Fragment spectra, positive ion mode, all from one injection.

{"title": 1, "precMz": 133.0651, "precursorCharge": "1+", "mz": [71.9468, 75.0394, 79.0548, 81.8794, 88.0221, 93.9894, 95.0497, 103.0547, 105.0703, 107.8699, 114.8530, 115.0544, 131.0487, 133.0649], "rel_int": [17, 18, 66, 17, 17, 16, 13, 72, 441, 18, 15, 14, 13, 1000], "ion": ["", "", "C6H7+ loss of C3H2O", "", "", "", "", "C8H7+ loss of CH2O", "C8H9+ loss of CO", "", "", "", "", "C9H9O+ (precursor)"]}
Result: The ion is C9H9O+. Observed at 200 s.
Chance of each structure for C9H8O [M+H]+: 6-methyl-1-benzofuran, Cc1ccc2ccoc2c1: 0.04; 4-Methylbenzofuran, Cc1cccc2occc12: 0.03; 5-methyl-1-benzofuran, Cc1ccc2occc2c1: 0.03; none of these: 0.90

{"title": 2, "precMz": 140.1072, "precursorCharge": "1+", "mz": [55.0551, 67.0551, 74.9811, 77.9393, 93.9055, 95.0860, 107.0736, 107.8742, 110.0603, 111.0683, 112.0760, 122.0968, 123.0807, 140.1071], "rel_int": [12, 40, 15, 12, 14, 61, 11, 11, 58, 87, 46, 75, 59, 1000], "ion": ["C4H7+ loss of C4H7NO", "C5H7+ loss of C3H7NO", "", "", "", "C7H11+ loss of CH3NO", "C7H9N+•", "", "C6H8NO+ loss of C2H6", "", "C6H10NO+ loss of C2H4", "C8H12N+ loss of H2O", "C8H11O+ loss of NH3", "C8H14NO+ (precursor)"]}
Result: The ion is C8H14NO+. Observed at 205 s.

{"title": 3, "precMz": 210.1127, "precursorCharge": "1+", "mz": [79.0550, 105.0703, 107.0495, 110.0604, 124.0760, 133.0649, 147.0807, 164.1074, 175.0755, 192.1018, 193.0861, 210.1125], "rel_int": [40, 245, 198, 23, 231, 1000, 123, 23, 891, 70, 728, 228], "ion": ["", "C8H9+ loss of C3H7NO3", "C7H7O+ loss of C4H9NO2", "", "C7H10NO+ loss of C4H6O2", "C9H9O+ loss of C2H7NO2", "C10H11O+ loss of CH5NO2", "", "C11H11O2+ loss of H2O + NH3", "C11H14NO2+ loss of H2O", "C11H13O3+ loss of NH3", "C11H16NO3+ (precursor)"]}
Result: The ion is C11H16NO3+. Observed at 195 s.

{"title": 4, "precMz": 202.1440, "precursorCharge": "1+", "mz": [71.0498, 81.0994, 86.0971, 93.1058, 132.1020, 156.1385, 166.0735, 186.0911, 202.1418], "rel_int": [148, 27, 1000, 25, 731, 192, 23, 23, 34], "ion": ["C4H7O+ loss of C6H13NO2", "", "C5H12N+ loss of C5H8O3", "", "C6H14NO2+ loss of C4H6O", "C9H18NO+ loss of CH2O2", "", "", "C10H20NO3+ (precursor)"]}
Result: Ion C10H20NO3+, likely [M+H]+ of C10H19NO3; structure open. Observed at 203 s.

{"title": 5, "precMz": 319.1656, "precursorCharge": "1+", "mz": [79.0550, 93.0703, 106.0655, 107.0730, 120.0809, 124.0760, 134.0602, 148.0757, 166.0863, 194.0813, 273.1595, 291.1696, 301.1543, 319.1647], "rel_int": [126, 85, 421, 83, 83, 55, 194, 881, 1000, 551, 426, 112, 677, 573], "ion": ["C6H7+", "C7H9+", "C7H8N+", "", "C8H10N+ loss of C9H13NO4", "C7H10NO+ loss of C10H13NO3", "C8H8NO+ loss of C9H15NO3", "C9H10NO+ loss of C8H13NO3", "C9H12NO2+ loss of C8H11NO2", "C10H12NO3+ loss of C7H11NO", "C16H21N2O2+ loss of CH2O2", "C16H23N2O3+ loss of CO", "C17H21N2O3+ loss of H2O", "C17H23N2O4+ (precursor)"]}
Result: Ion C17H23N2O4+, likely [M+H]+ of C17H22N2O4; structure open. Observed at 214 s.

{"title": 6, "precMz": 157.1337, "precursorCharge": "1+", "mz": [55.0551, 58.0295, 58.0660, 59.0691, 75.0560, 83.0862, 86.0968, 100.1127, 111.0808, 157.1334], "rel_int": [145, 41, 48, 33, 371, 112, 8, 58, 24, 1000], "ion": ["C4H7+ loss of C4H10N2O", "C2H4NO+ loss of C6H13N", "C3H8N+ loss of C5H9NO", "", "C2H7N2O+ loss of C6H10", "C6H11+ loss of C2H6N2O", "", "C6H14N+ loss of C2H3NO", "C7H11O+ loss of CH6N2", "C8H17N2O+ (precursor)"]}
Result: Ion C8H17N2O+, likely [M+H]+ of C8H16N2O; structure open. Observed at 210 s.
Chance of each structure for C8H16N2O [M+H]+: 1-cyclohexyl-3-methylurea, CNC(=O)NC1CCCCC1: 0.36; none of these: 0.64

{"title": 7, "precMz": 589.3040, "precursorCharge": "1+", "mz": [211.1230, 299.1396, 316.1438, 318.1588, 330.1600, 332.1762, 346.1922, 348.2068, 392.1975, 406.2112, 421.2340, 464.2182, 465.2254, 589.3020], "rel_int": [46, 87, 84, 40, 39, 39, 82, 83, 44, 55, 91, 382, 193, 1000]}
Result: Unassigned. Observed at 196 s.

{"title": 8, "precMz": 226.1074, "precursorCharge": "1+", "mz": [103.0547, 123.0441, 131.0492, 147.0436, 149.0598, 191.0701, 209.0809], "rel_int": [299, 197, 310, 79, 730, 352, 1000], "ion": ["C8H7+ loss of C3H9NO4", "C7H7O2+ loss of C4H9NO2", "C9H7O+ loss of C2H9NO3", "C9H7O2+ loss of C2H9NO2", "C9H9O2+ loss of C2H7NO2", "C11H11O3+ loss of H2O + NH3", "C11H13O4+ loss of NH3"]}
Result: The ion is C11H16NO4+. Observed at 211 s.

{"title": 9, "precMz": 146.1177, "precursorCharge": "1+", "mz": [77.9391, 85.0205, 85.0814, 86.0970, 89.0881, 107.8753, 146.1177], "rel_int": [26, 23, 22, 1000, 22, 22, 73], "ion": ["", "", "", "C5H12N+ loss of C2H4O2", "", "", "C7H16NO2+ (precursor)"]}
Result: The ion is C7H16NO2+. Class: Carboxylic acids and derivatives. Observed at 201 s.

{"title": 10, "precMz": 159.1130, "precursorCharge": "1+", "mz": [70.0295, 70.0658, 72.0451, 88.0763, 114.0553, 159.1127], "rel_int": [132, 105, 1000, 725, 400, 390], "ion": ["C3H4NO+ loss of C4H11NO", "C4H8N+ loss of C3H7NO2", "C3H6NO+ loss of C4H9NO", "C4H10NO+ loss of C3H5NO", "C5H8NO2+ loss of C2H7N", "C7H15N2O2+ (precursor)"]}
Result: The ion is C7H15N2O2+. Observed at 210 s.

{"title": 11, "precMz": 209.0812, "precursorCharge": "1+", "mz": [89.0603, 91.0547, 103.0547, 121.0650, 121.0844, 123.0443, 131.0491, 131.0857, 147.0439, 149.0598, 167.0897, 177.0548, 191.0710, 209.0808], "rel_int": [68, 60, 430, 59, 89, 243, 211, 55, 65, 1000, 47, 49, 107, 96], "ion": ["C4H9O2+ loss of C7H4O2", "C7H7+ loss of C4H6O4", "C8H7+ loss of C3H6O4", "C8H9O+ loss of C3H4O3", "", "C7H7O2+ loss of C4H6O2", "C9H7O+ loss of C2H6O3", "C10H11+ loss of CH2O4", "C9H7O2+ loss of C2H6O2", "C9H9O2+ loss of C2H4O2", "", "C10H9O3+ loss of CH4O", "C11H11O3+ loss of H2O", "C11H13O4+ (precursor)"]}
Result: The ion is C11H13O4+. Observed at 212 s.

{"title": 12, "precMz": 188.1282, "precursorCharge": "1+", "mz": [57.0343, 71.0500, 72.0815, 86.0971, 118.0867, 132.1021, 142.1227, 146.1371, 188.1281], "rel_int": [74, 44, 230, 1000, 137, 498, 423, 42, 32], "ion": ["C3H5O+ loss of C6H13NO2", "C4H7O+ loss of C5H11NO2", "C4H10N+ loss of C5H8O3", "C5H12N+ loss of C4H6O3", "C5H12NO2+ loss of C4H6O", "C6H14NO2+ loss of C3H4O", "C8H16NO+ loss of CH2O2", "", "C9H18NO3+ (precursor)"]}
Result: Ion C9H18NO3+, likely [M+H]+ of C9H17NO3; structure open. Class: Carboxylic acids and derivatives. Observed at 212 s.

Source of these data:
Source: Homo sapiens
MS platform: Thermo Q Exactive HF hybrid Orbitrap
Sample metadata: clinical group: peanut allergic; time: infancy; material: feces; allergic infant: Allergic infant; chromatography: HILIC; SeQuant ZIC-pHILIC (150 x 2.1 mm,5um)
Project: Stool global metabolite levels in peanut allergy (Part 2)
